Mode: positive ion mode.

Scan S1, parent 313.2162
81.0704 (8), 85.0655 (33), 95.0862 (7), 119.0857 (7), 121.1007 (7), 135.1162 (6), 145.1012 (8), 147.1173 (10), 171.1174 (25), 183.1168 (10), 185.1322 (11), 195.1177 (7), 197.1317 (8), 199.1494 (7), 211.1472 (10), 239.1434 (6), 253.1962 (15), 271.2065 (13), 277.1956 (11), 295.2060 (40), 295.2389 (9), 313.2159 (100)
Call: The ion is C21H29O2+. Likely class: Steroids and steroid derivatives. Confidence 1.00. tR 247 s.
Annotated peaks: 313.2159: C21H29O2+ (precursor); 295.2060: C21H27O+ (loss of H2O); 277.1956: C21H25+ (loss of 2 H2O); 271.2065: C19H27O+ (loss of C2H2O); 253.1962: C19H25+ (loss of C2H4O2); 239.1434: C17H19O+ (loss of C4H10O); 199.1494: C15H19+ (loss of C6H10O2); 195.1177: C15H15+ (loss of C6H14O2); 185.1322: C14H17+ (loss of C7H12O2); 183.1168: C14H15+ (loss of C7H14O2); 171.1174: C13H15+ (loss of C8H14O2); 147.1173: C11H15+ (loss of C10H14O2); 145.1012: C11H13+ (loss of C10H16O2); 135.1162: C10H15+ (loss of C11H14O2); 121.1007: C9H13+ (loss of C12H16O2); 119.0857: C9H11+ (loss of C12H18O2); 95.0862: C7H11+; 85.0655: C5H9O+; 81.0704: C6H9+

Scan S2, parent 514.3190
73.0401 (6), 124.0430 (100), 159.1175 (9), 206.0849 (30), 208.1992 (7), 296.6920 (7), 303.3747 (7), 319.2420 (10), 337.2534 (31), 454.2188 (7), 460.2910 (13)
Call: Likely formula C27H47NO6S ([M+H]+, ion C27H48NO6S+). Likely class: Steroids and steroid derivatives. Confidence 0.95. tR 248 s.
Ranked candidates for C27H47NO6S [M+H]+: CC(CCC(=O)NCCS(C)(=O)=O)C1CCC2C3C(O)CC4CC(O)CCC4(C)C3CC(O)C12C, p=0.17; CC(CCC(=O)NCCS(C)(=O)=O)C1CCC2C3C(O)C(O)C4CC(O)CCC4(C)C3CCC12C (in silico), p=0.04; none of these, p=0.79
Annotated peaks: 337.2534: C24H33O+ (loss of C3H15NO5S); 319.2420: C24H31+ (loss of C3H17NO6S); 206.0849: C8H16NO3S+; 159.1175: C12H15+; 124.0430: C3H10NO2S+

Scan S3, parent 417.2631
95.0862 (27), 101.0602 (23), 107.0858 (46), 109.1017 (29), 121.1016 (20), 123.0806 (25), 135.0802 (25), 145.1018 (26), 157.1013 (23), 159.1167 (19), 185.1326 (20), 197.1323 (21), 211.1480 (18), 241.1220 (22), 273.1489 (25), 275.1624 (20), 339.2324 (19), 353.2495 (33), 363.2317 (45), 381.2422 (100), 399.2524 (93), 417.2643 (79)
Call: The ion is C25H37O5+. Likely class: Prenol lipids. Confidence 1.00. tR 251 s.
Annotated peaks: 417.2643: C25H37O5+ (precursor); 399.2524: C25H35O4+ (loss of H2O); 381.2422: C25H33O3+ (loss of 2 H2O); 363.2317: C25H31O2+ (loss of 3 H2O); 353.2495: C24H33O2+ (loss of CH2O2 + H2O); 339.2324: C23H31O2+ (loss of C2H6O3); 273.1489: C17H21O3+ (loss of C8H16O2); 241.1220: C16H17O2+ (loss of C9H20O3); 211.1480: C16H19+; 197.1323: C15H17+; 185.1326: C14H17+; 159.1167: C12H15+; 157.1013: C12H13+; 145.1018: C11H13+; 135.0802: C9H11O+; 123.0806: C8H11O+; 121.1016: C9H13+; 109.1017: C8H13+; 107.0858: C8H11+; 101.0602: C5H9O2+; 95.0862: C7H11+

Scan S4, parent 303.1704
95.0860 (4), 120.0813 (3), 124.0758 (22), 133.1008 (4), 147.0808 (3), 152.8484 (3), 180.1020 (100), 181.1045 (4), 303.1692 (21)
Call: Ion formula probably C17H23N2O3+. Confidence 0.53. tR 251 s.
Annotated peaks: 303.1692: C17H23N2O3+ (precursor); 180.1020: C10H14NO2+ (loss of C7H9NO); 124.0758: C7H10NO+ (loss of C10H13NO2)

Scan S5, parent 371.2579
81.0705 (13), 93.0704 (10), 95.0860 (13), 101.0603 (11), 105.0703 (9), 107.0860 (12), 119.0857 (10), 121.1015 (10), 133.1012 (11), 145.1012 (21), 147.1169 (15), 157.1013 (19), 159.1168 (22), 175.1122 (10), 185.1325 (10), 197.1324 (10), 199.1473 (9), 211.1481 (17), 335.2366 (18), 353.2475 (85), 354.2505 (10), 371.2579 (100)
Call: The ion is C24H35O3+. Likely class: Steroids and steroid derivatives. Confidence 1.00. tR 252 s.
Annotated peaks: 371.2579: C24H35O3+ (precursor); 353.2475: C24H33O2+ (loss of H2O); 335.2366: C24H31O+ (loss of 2 H2O); 211.1481: C16H19+ (loss of C8H16O3); 197.1324: C15H17+ (loss of C9H18O3); 185.1325: C14H17+ (loss of C10H18O3); 175.1122: C12H15O+ (loss of C12H20O2); 159.1168: C12H15+; 157.1013: C12H13+; 147.1169: C11H15+; 145.1012: C11H13+; 133.1012: C10H13+; 121.1015: C9H13+; 119.0857: C9H11+; 107.0860: C8H11+; 105.0703: C8H9+; 101.0603: C5H9O2+; 95.0860: C7H11+; 93.0704: C7H9+; 81.0705: C6H9+

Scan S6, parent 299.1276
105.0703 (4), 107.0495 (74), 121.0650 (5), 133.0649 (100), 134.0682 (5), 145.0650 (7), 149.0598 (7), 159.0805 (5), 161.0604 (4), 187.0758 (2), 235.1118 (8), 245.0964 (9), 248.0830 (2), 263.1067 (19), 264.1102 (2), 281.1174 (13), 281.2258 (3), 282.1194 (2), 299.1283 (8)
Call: [M+H]+ of Enterolactone (C18H18O4); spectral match. O=C1OCC(Cc2cccc(O)c2)C1Cc1cccc(O)c1. Belongs to Furanoid lignans. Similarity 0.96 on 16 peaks. tR 253 s.
Annotated peaks: 299.1283: C18H19O4+ (precursor); 281.1174: C18H17O3+ (loss of H2O); 263.1067: C18H15O2+ (loss of 2 H2O); 245.0964: C18H13O+ (loss of 3 H2O); 235.1118: C17H15O+ (loss of CH2O2 + H2O); 187.0758: C12H11O2+ (loss of C6H8O2); 161.0604: C10H9O2+ (loss of C8H10O2); 159.0805: C11H11O+ (loss of C7H8O3); 149.0598: C9H9O2+ (loss of C9H10O2); 145.0650: C10H9O+ (loss of C8H10O3); 133.0649: C9H9O+ (loss of C9H10O3); 121.0650: C8H9O+ (loss of C10H10O3); 107.0495: C7H7O+ (loss of C11H12O3); 105.0703: C8H9+ (loss of C10H10O4)

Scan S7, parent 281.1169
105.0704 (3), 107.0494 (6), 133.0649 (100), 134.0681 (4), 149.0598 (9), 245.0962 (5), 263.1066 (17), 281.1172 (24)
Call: The ion is C18H17O3+. Likely class: Furanoid lignans. Confidence 0.98. tR 254 s.
Ranked candidates for C18H18O4 [M+H-H2O]+: Enterolactone, O=C1OCC(Cc2cccc(O)c2)C1Cc1cccc(O)c1, p=0.30; none of these, p=0.70
Annotated peaks: 281.1172: C18H17O3+ (precursor); 263.1066: C18H15O2+ (loss of H2O); 245.0962: C18H13O+ (loss of 2 H2O); 149.0598: C9H9O2+ (loss of C9H8O); 133.0649: C9H9O+ (loss of C9H8O2); 107.0494: C7H7O+ (loss of C11H10O2)

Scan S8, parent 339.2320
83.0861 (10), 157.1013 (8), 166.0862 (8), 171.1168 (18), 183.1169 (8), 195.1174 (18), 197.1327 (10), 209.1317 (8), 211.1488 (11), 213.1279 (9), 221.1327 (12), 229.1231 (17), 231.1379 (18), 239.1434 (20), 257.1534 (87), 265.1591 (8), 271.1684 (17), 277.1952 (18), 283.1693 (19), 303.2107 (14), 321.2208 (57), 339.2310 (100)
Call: Ion formula probably C23H31O2+. Confidence 0.81. May be an in-source fragment of S3. tR 254 s.
Annotated peaks: 339.2310: C23H31O2+ (precursor); 321.2208: C23H29O+ (loss of H2O); 303.2107: C23H27+ (loss of 2 H2O); 283.1693: C19H23O2+ (loss of C4H8); 277.1952: C21H25+ (loss of C2H6O2); 265.1591: C19H21O+ (loss of C4H10O); 257.1534: C17H21O2+ (loss of C6H10); 239.1434: C17H19O+ (loss of C6H12O); 231.1379: C15H19O2+ (loss of C8H12); 229.1231: C15H17O2+ (loss of C8H14); 221.1327: C17H17+ (loss of C6H14O2); 213.1279: C15H17O+ (loss of C8H14O); 211.1488: C16H19+ (loss of C7H12O2); 197.1327: C15H17+ (loss of C8H14O2); 195.1174: C15H15+ (loss of C8H16O2); 183.1169: C14H15+ (loss of C9H16O2); 171.1168: C13H15+ (loss of C10H16O2); 157.1013: C12H13+ (loss of C11H18O2); 83.0861: C6H11+

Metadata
Species: Rattus norvegicus
Acquired on: Q Exactive
Sample metadata: latitude and longitude as deposited: 42.06 N, 87.67 W; material: feces; strain: Sprague Dawley; sleep: ad libitum; extract: methanol-water methanol-water (1:1); time: time point 4; method: C18 reverse phase, positive mode, Q Exactive; treatment: control diet
Project: ONR Primary - Stool and Plasma
